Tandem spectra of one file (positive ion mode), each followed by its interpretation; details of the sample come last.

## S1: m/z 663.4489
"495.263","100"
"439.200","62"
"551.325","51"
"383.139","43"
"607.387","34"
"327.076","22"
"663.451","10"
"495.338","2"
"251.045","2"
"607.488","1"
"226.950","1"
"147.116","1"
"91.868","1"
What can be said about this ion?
[M+H]+, C42H63O4P, CC(C)(C)c1ccc(OP(=O)(Oc2ccc(C(C)(C)C)cc2C(C)(C)C)Oc2ccc(C(C)(C)C)cc2C(C)(C)C)c(C(C)(C)C)c1, Tris(2,4-di-tert-butylphenyl)phosphate [level 2]. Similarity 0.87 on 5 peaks. Observed at 724 s.
Annotated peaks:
  m/z 383.139 C22H24O4P+
  m/z 439.200 C26H32O4P+
  m/z 495.263 C30H40O4P+
  m/z 551.325 C34H48O4P+
  m/z 607.387 C38H56O4P+ (loss of C4H8)
  m/z 663.451 C42H64O4P+ (precursor)

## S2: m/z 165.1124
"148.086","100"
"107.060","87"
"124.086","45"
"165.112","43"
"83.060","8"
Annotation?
The ion is C8H13N4+. Confidence 1.00. Observed at 783 s.
Annotated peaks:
  m/z 83.060 C4H7N2+ (loss of C4H6N2)
  m/z 107.060 C6H7N2+ (loss of C2H6N2)
  m/z 124.086 C6H10N3+ (loss of C2H3N)
  m/z 148.086 C8H10N3+ (loss of NH3)
  m/z 165.112 C8H13N4+ (precursor)

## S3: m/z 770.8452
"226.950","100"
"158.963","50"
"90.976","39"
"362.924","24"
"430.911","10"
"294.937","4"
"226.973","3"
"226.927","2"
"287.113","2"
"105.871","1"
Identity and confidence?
Unassigned. Observed at 778 s.

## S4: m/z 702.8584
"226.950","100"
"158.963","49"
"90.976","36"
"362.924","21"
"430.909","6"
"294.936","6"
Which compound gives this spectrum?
No confident match or formula. Observed at 759 s.

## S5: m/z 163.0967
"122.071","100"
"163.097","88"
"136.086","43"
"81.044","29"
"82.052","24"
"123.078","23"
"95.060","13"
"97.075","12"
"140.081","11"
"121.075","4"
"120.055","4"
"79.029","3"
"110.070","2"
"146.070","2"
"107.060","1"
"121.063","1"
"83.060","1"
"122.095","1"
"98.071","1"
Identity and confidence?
The ion is C8H11N4+. Confidence 1.00. Observed at 723 s.
Annotated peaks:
  m/z 81.044 C4H5N2+ (loss of C4H6N2)
  m/z 95.060 C5H7N2+ (loss of C3H4N2)
  m/z 97.075 C5H9N2+ (loss of C3H2N2)
  m/z 121.075 C7H9N2+ (loss of CH2N2)
  m/z 122.071 C6H8N3+ (loss of C2H3N)
  m/z 123.078 C6H9N3+•
  m/z 136.086 C7H10N3+ (loss of HCN)
  m/z 163.097 C8H11N4+ (precursor)

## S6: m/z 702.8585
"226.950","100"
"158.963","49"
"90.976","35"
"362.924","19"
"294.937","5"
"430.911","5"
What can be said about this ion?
Unknown. Observed at 745 s.

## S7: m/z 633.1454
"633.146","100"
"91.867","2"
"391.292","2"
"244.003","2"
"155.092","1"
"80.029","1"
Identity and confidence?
Not annotated. Observed at 686 s.

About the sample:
Source given for the study: environmental samples
MS platform: Q Exactive
Sample metadata: bloom: 3; extract: PPL solid-phase extraction; setting: BEAST 2018 mesocosm experiment; material: seawater dissolved organic matter
Project: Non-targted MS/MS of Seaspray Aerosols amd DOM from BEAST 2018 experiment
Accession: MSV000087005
